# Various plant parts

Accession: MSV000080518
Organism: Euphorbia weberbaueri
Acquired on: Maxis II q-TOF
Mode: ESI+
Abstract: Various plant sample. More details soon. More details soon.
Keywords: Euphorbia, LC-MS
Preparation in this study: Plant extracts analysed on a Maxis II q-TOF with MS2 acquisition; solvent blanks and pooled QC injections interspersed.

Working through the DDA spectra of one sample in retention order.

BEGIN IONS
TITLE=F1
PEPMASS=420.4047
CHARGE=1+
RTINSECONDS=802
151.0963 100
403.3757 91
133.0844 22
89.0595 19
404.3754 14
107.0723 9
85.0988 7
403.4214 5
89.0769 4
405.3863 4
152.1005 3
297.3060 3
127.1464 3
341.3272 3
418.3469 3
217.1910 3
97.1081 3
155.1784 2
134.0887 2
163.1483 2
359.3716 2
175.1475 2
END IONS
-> Likely formula C24H50O4 ([M+NH4]+, ion C24H54NO4+). Estimated probability 0.97.
Structure candidates for C24H50O4 [M+NH4]+, most likely first: 2-[2-(2-octadecoxyethoxy)ethoxy]ethanol, CCCCCCCCCCCCCCCCCCOCCOCCOCCO: 0.50; CC(C)CCCCCCCCCCCCCCCOCCOCCOCCO (in silico): 0.03; other: 0.47
Fragment ions: 404.3754 C23H50NO4+ loss of CH4; 403.3757 C24H51O4+ loss of NH3; 151.0963 C6H15O4+

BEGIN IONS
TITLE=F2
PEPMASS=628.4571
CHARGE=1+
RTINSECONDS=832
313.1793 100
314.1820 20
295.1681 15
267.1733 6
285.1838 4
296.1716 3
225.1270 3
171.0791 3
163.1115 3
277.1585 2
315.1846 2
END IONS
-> Likely formula C38H58O6 ([M+NH4]+, ion C38H62NO6+). Estimated probability 0.95.
Fragment ions: 313.1793 C20H25O3+; 295.1681 C20H23O2+; 267.1733 C19H23O+

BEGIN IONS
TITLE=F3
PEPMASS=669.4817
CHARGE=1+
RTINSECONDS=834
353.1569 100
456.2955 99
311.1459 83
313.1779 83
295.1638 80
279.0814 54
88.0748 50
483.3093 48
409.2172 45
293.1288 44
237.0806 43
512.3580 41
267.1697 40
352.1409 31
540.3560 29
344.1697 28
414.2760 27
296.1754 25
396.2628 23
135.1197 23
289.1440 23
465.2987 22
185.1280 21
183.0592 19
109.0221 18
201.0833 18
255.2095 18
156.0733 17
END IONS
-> Ion formula C40H65N2O6+; adduct and structure open. Another ion of the same compound would help confirm this. Estimated probability 0.91.
Fragment ions: 483.3093 C30H43O5+ loss of C10H22N2O; 353.1569 C25H21O2+; 295.1638 C15H23N2O4+; 289.1440 C17H21O4+; 279.0814 C21H11O+; 267.1697 C14H23N2O3+; 255.2095 C19H27+; 185.1280 C9H17N2O2+; 183.0592 C4H11N2O6+; 88.0748 C4H10NO+

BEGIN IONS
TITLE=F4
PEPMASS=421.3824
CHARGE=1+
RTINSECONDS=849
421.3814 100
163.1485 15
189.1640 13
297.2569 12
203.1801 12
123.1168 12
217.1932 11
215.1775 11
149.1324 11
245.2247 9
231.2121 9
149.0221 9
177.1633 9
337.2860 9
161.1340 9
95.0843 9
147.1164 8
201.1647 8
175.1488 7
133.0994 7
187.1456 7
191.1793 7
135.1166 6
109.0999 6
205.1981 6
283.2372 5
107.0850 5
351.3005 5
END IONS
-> Ion formula C31H49+; adduct and structure open. Estimated probability 0.93.
Fragment ions: 421.3814 C31H49+ (precursor); 351.3005 C26H39+ loss of C5H10; 337.2860 C25H37+ loss of C6H12; 297.2569 C22H33+ loss of C9H16; 245.2247 C18H29+ loss of C13H20; 231.2121 C17H27+ loss of C14H22; 217.1932 C16H25+; 215.1775 C16H23+; 203.1801 C15H23+; 201.1647 C15H21+; 191.1793 C14H23+; 189.1640 C14H21+; 187.1456 C14H19+; 177.1633 C13H21+; 175.1488 C13H19+; 163.1485 C12H19+; 161.1340 C12H17+; 149.1324 C11H17+; 147.1164 C11H15+; 135.1166 C10H15+; 133.0994 C10H13+; 123.1168 C9H15+; 109.0999 C8H13+; 107.0850 C8H11+; 95.0843 C7H11+

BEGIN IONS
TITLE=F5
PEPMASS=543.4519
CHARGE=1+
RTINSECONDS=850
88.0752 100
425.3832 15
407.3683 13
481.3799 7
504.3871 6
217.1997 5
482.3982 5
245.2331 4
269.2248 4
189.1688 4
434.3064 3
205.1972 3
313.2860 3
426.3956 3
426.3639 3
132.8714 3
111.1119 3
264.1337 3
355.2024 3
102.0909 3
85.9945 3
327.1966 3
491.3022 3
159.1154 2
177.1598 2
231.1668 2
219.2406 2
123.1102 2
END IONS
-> Ion formula C34H59N2O3+; adduct and structure open. Another ion of the same compound would help confirm this. Estimated probability 0.95.
Fragment ions: 482.3982 C32H52NO2+ loss of C2H7NO; 481.3799 C31H49N2O2+ loss of C3H10O; 407.3683 C30H47+ loss of C4H12N2O3; 88.0752 C4H10NO+

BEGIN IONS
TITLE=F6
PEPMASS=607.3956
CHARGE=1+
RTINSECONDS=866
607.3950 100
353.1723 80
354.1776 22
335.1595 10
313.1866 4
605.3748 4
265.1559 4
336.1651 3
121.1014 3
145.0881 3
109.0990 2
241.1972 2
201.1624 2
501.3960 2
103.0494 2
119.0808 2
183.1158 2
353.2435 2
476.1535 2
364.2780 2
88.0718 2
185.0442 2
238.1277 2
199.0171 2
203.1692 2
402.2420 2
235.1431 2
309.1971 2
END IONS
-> Likely formula C36H56O6 ([M+Na]+, ion C36H56NaO6+). Estimated probability 0.91.
Fragment ions: 607.3950 C36H56NaO6+ (precursor); 335.1595 C20H24NaO3+; 121.1014 C9H13+

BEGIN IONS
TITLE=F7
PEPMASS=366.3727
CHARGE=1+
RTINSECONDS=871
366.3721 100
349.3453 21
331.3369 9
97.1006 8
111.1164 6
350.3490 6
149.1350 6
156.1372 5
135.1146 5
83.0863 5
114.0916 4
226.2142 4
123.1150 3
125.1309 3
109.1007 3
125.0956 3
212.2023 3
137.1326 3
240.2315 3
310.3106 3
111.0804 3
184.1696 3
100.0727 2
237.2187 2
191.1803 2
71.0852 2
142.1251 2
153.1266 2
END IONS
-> Ion formula C24H48NO+; adduct and structure open. Likely class: Fatty Acyls. Estimated probability 1.00.
Fragment ions: 366.3721 C24H48NO+ (precursor); 349.3453 C24H45O+ loss of NH3; 331.3369 C24H43+ loss of H2O + NH3; 310.3106 C20H40NO+ loss of C4H8; 240.2315 C15H30NO+ loss of C9H18; 237.2187 C16H29O+ loss of C8H19N; 226.2142 C14H28NO+ loss of C10H20; 212.2023 C13H26NO+ loss of C11H22; 191.1803 C14H23+ loss of C10H25NO; 184.1696 C11H22NO+ loss of C13H26; 156.1372 C9H18NO+; 153.1266 C10H17O+; 137.1326 C10H17+; 125.1309 C9H17+; 125.0956 C8H13O+; 123.1150 C9H15+; 114.0916 C6H12NO+; 111.1164 C8H15+; 111.0804 C7H11O+; 109.1007 C8H13+; 97.1006 C7H13+; 83.0863 C6H11+; 71.0852 C5H11+

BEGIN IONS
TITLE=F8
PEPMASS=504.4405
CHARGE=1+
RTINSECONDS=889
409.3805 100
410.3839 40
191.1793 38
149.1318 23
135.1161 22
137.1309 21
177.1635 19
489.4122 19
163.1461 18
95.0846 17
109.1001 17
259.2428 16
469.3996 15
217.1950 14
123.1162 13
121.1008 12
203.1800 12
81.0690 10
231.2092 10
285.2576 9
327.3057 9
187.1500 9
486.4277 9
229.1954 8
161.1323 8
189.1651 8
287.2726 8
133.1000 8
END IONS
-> Likely formula C32H54O3 ([M+NH4]+, ion C32H58NO3+). Likely class: Prenol lipids. Estimated probability 0.96.
Fragment ions: 486.4277 C32H56NO2+ loss of H2O; 469.3996 C32H53O2+ loss of H2O + NH3; 409.3805 C30H49+ loss of C2H9NO3; 327.3057 C24H39+ loss of C8H19NO3; 287.2726 C21H35+; 285.2576 C21H33+; 259.2428 C19H31+; 231.2092 C17H27+; 229.1954 C17H25+; 217.1950 C16H25+; 203.1800 C15H23+; 191.1793 C14H23+; 189.1651 C14H21+; 187.1500 C14H19+; 177.1635 C13H21+; 163.1461 C12H19+; 161.1323 C12H17+; 149.1318 C11H17+; 137.1309 C10H17+; 135.1161 C10H15+; 133.1000 C10H13+; 123.1162 C9H15+; 121.1008 C9H13+; 109.1001 C8H13+; 95.0846 C7H11+; 81.0690 C6H9+

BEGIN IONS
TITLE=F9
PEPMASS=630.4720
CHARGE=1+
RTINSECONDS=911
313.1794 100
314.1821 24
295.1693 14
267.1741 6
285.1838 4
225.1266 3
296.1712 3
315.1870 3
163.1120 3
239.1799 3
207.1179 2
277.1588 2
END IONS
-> Likely formula C38H60O6 ([M+NH4]+, ion C38H64NO6+). Estimated probability 0.99.
Fragment ions: 313.1794 C20H25O3+; 295.1693 C20H23O2+; 267.1741 C19H23O+

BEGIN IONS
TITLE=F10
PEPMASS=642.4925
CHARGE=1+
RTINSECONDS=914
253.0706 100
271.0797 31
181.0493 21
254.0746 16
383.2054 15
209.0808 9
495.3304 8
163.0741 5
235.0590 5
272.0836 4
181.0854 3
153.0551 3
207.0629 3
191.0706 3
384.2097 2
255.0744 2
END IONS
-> Likely formula C36H64O8 ([M+NH4]+, ion C36H68NO8+). Estimated probability 0.95.
Fragment ions: 271.0797 C12H15O7+; 253.0706 C12H13O6+; 235.0590 C12H11O5+; 209.0808 C11H13O4+; 181.0493 C9H9O4+; 163.0741 C10H11O2+

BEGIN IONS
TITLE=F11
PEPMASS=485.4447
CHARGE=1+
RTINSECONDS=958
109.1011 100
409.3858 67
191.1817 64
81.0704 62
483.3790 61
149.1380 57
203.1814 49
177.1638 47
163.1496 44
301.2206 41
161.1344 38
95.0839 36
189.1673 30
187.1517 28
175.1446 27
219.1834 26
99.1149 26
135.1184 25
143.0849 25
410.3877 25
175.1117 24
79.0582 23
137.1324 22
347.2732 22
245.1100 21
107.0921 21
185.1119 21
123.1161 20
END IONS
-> Ion formula C32H57N2O+; adduct and structure open. Another ion of the same compound would help confirm this. Estimated probability 0.92.
Fragment ions: 409.3858 C30H49+ loss of C2H8N2O; 219.1834 C14H23N2+; 203.1814 C15H23+; 177.1638 C13H21+; 175.1117 C12H15O+; 163.1496 C12H19+; 143.0849 C11H11+; 137.1324 C10H17+; 135.1184 C10H15+; 123.1161 C9H15+; 109.1011 C8H13+; 99.1149 C7H15+; 95.0839 C7H11+; 81.0704 C6H9+

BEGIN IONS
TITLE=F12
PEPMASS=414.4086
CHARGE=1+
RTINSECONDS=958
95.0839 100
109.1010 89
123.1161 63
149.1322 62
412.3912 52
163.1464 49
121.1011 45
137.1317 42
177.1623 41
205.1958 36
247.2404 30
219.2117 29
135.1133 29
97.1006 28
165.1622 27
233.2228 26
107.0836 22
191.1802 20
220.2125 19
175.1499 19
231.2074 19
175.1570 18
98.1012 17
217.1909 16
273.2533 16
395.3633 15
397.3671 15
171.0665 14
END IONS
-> Ion formula C29H52N+; adduct and structure open. Estimated probability 0.99.
Fragment ions: 247.2404 C18H31+ loss of C11H21N; 219.2117 C16H27+ loss of C13H25N; 205.1958 C15H25+; 191.1802 C14H23+; 177.1623 C13H21+; 165.1622 C12H21+; 163.1464 C12H19+; 149.1322 C11H17+; 137.1317 C10H17+; 123.1161 C9H15+; 121.1011 C9H13+; 109.1010 C8H13+; 107.0836 C8H11+; 97.1006 C7H13+; 95.0839 C7H11+

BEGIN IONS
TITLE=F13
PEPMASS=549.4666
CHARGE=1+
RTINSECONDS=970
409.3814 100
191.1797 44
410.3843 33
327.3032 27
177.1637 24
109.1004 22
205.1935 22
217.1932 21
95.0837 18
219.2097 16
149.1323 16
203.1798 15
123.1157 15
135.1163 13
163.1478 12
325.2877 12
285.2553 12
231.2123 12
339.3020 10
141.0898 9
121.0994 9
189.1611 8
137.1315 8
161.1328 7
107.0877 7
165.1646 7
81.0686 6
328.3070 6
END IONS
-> Likely formula C38H60O2 ([M+H]+, ion C38H61O2+). Likely class: Prenol lipids. Estimated probability 0.92.
Fragment ions: 409.3814 C30H49+ loss of C8H12O2; 339.3020 C25H39+; 327.3032 C24H39+; 325.2877 C24H37+; 285.2553 C21H33+; 231.2123 C17H27+; 219.2097 C16H27+; 217.1932 C16H25+; 205.1935 C15H25+; 203.1798 C15H23+; 191.1797 C14H23+; 177.1637 C13H21+; 165.1646 C12H21+; 163.1478 C12H19+; 161.1328 C12H17+; 149.1323 C11H17+; 141.0898 C8H13O2+; 137.1315 C10H17+; 135.1163 C10H15+; 123.1157 C9H15+; 121.0994 C9H13+; 109.1004 C8H13+; 95.0837 C7H11+; 81.0686 C6H9+

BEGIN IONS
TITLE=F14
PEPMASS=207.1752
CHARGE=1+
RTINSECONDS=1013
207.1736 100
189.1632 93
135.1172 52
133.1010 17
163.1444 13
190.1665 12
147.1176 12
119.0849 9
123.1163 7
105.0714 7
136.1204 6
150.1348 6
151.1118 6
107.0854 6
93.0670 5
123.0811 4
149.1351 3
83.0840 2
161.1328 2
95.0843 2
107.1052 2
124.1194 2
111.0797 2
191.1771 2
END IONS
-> Ion formula C14H23O+; adduct and structure open. Estimated probability 0.91.
Fragment ions: 207.1736 C14H23O+ (precursor); 189.1632 C14H21+ loss of H2O; 151.1118 C10H15O+ loss of C4H8; 147.1176 C11H15+ loss of C3H8O; 135.1172 C10H15+ loss of C4H8O; 133.1010 C10H13+ loss of C4H10O; 123.1163 C9H15+ loss of C5H8O; 123.0811 C8H11O+ loss of C6H12; 119.0849 C9H11+ loss of C5H12O; 107.0854 C8H11+ loss of C6H12O; 105.0714 C8H9+ loss of C6H14O

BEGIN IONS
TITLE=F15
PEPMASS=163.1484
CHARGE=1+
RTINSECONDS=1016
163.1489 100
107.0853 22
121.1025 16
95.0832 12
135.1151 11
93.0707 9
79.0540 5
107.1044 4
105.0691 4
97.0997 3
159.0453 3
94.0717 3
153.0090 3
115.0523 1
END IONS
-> Ion formula C12H19+; adduct and structure open. Estimated probability 0.91.
Fragment ions: 163.1489 C12H19+ (precursor); 135.1151 C10H15+ loss of C2H4; 121.1025 C9H13+ loss of C3H6; 107.0853 C8H11+ loss of C4H8; 105.0691 C8H9+ loss of C4H10; 97.0997 C7H13+ loss of C5H6; 93.0707 C7H9+ loss of C5H10; 79.0540 C6H7+ loss of C6H12

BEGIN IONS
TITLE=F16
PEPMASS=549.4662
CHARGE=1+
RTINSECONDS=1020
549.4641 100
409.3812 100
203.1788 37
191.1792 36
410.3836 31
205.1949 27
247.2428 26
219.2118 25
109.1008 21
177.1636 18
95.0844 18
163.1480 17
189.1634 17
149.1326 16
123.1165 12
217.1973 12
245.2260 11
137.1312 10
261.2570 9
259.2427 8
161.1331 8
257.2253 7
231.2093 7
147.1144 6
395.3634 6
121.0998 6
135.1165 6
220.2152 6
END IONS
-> Likely formula C38H60O2 ([M+H]+, ion C38H61O2+). Likely class: Prenol lipids. Estimated probability 0.92.
Fragment ions: 549.4641 C38H61O2+ (precursor); 409.3812 C30H49+ loss of C8H12O2; 395.3634 C29H47+ loss of C9H14O2; 261.2570 C19H33+; 259.2427 C19H31+; 257.2253 C19H29+; 247.2428 C18H31+; 245.2260 C18H29+; 231.2093 C17H27+; 219.2118 C16H27+; 205.1949 C15H25+; 203.1788 C15H23+; 191.1792 C14H23+; 189.1634 C14H21+; 177.1636 C13H21+; 163.1480 C12H19+; 161.1331 C12H17+; 149.1326 C11H17+; 137.1312 C10H17+; 135.1165 C10H15+; 123.1165 C9H15+; 121.0998 C9H13+; 109.1008 C8H13+; 95.0844 C7H11+

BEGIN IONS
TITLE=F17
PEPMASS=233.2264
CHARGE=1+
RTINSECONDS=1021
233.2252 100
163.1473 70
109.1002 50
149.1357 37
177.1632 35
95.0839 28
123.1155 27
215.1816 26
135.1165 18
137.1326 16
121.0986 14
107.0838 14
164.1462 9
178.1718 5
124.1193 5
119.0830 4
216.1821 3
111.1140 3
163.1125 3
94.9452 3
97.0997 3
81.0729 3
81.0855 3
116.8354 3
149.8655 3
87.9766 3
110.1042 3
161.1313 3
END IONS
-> Ion formula C17H29+; adduct and structure open. Estimated probability 1.00.
Fragment ions: 233.2252 C17H29+ (precursor); 177.1632 C13H21+ loss of C4H8; 163.1473 C12H19+ loss of C5H10; 137.1326 C10H17+ loss of C7H12; 135.1165 C10H15+ loss of C7H14; 123.1155 C9H15+ loss of C8H14; 109.1002 C8H13+ loss of C9H16; 107.0838 C8H11+ loss of C9H18; 97.0997 C7H13+ loss of C10H16; 95.0839 C7H11+ loss of C10H18

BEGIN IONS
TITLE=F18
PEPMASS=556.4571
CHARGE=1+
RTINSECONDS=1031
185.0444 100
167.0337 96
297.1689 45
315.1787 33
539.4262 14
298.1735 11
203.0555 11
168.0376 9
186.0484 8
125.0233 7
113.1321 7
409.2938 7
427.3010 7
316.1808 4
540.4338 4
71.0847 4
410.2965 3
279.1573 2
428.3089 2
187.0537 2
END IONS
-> Likely formula C32H58O6 ([M+NH4]+, ion C32H62NO6+). Likely class: Fatty Acyls. Estimated probability 0.99.
Fragment ions: 539.4262 C32H59O6+ loss of NH3; 427.3010 C24H43O6+ loss of C8H19N; 315.1787 C16H27O6+; 297.1689 C16H25O5+; 203.0555 C8H11O6+; 185.0444 C8H9O5+; 167.0337 C8H7O4+; 125.0233 C6H5O3+; 113.1321 C8H17+

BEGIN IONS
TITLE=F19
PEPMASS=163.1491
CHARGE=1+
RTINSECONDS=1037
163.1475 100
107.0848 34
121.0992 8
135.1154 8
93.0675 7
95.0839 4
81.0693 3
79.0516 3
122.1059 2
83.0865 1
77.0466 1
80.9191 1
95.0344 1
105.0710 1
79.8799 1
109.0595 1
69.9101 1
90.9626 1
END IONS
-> Ion formula C12H19+; adduct and structure open. Estimated probability 0.91.
Fragment ions: 163.1475 C12H19+ (precursor); 135.1154 C10H15+ loss of C2H4; 121.0992 C9H13+ loss of C3H6; 107.0848 C8H11+ loss of C4H8; 95.0839 C7H11+ loss of C5H8; 81.0693 C6H9+ loss of C6H10

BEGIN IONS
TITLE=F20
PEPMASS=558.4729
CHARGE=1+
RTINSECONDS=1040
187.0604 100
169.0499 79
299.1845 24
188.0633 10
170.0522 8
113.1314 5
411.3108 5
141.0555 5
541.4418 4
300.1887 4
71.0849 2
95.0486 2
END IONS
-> Likely formula C32H60O6 ([M+NH4]+, ion C32H64NO6+). Likely class: Fatty Acyls. Estimated probability 0.99.
Fragment ions: 541.4418 C32H61O6+ loss of NH3; 299.1845 C16H27O5+; 187.0604 C8H11O5+; 169.0499 C8H9O4+; 141.0555 C7H9O3+; 113.1314 C8H17+

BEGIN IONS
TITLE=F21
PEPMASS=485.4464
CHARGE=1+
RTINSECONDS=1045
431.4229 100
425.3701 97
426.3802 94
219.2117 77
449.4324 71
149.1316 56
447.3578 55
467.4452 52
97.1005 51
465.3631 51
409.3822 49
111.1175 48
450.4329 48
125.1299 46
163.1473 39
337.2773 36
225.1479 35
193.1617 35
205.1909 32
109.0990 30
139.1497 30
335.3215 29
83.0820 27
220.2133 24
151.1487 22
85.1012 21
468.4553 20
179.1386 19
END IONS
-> Ion formula C32H57N2O+; adduct and structure open. Another ion of the same compound would help confirm this. Estimated probability 0.90.
Fragment ions: 431.4229 C30H55O+ loss of C2H2N2; 409.3822 C30H49+ loss of C2H8N2O; 219.2117 C16H27+; 163.1473 C12H19+; 151.1487 C11H19+; 149.1316 C11H17+; 139.1497 C10H19+; 111.1175 C8H15+; 109.0990 C8H13+; 97.1005 C7H13+; 85.1012 C6H13+

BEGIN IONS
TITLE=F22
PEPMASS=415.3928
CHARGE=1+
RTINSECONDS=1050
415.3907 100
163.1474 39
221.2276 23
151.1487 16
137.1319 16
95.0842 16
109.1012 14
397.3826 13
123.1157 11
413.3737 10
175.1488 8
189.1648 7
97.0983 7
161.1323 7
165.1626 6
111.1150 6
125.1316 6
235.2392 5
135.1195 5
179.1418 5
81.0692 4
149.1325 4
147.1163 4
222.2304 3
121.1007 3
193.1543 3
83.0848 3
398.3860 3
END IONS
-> Ion formula C29H51O+; adduct and structure open. Estimated probability 1.00.
Fragment ions: 415.3907 C29H51O+ (precursor); 397.3826 C29H49+ loss of H2O; 235.2392 C17H31+ loss of C12H20O; 221.2276 C16H29+ loss of C13H22O; 189.1648 C14H21+; 179.1418 C12H19O+; 175.1488 C13H19+; 165.1626 C12H21+; 163.1474 C12H19+; 161.1323 C12H17+; 151.1487 C11H19+; 149.1325 C11H17+; 147.1163 C11H15+; 137.1319 C10H17+; 125.1316 C9H17+; 123.1157 C9H15+; 121.1007 C9H13+; 111.1150 C8H15+; 109.1012 C8H13+; 95.0842 C7H11+; 83.0848 C6H11+; 81.0692 C6H9+
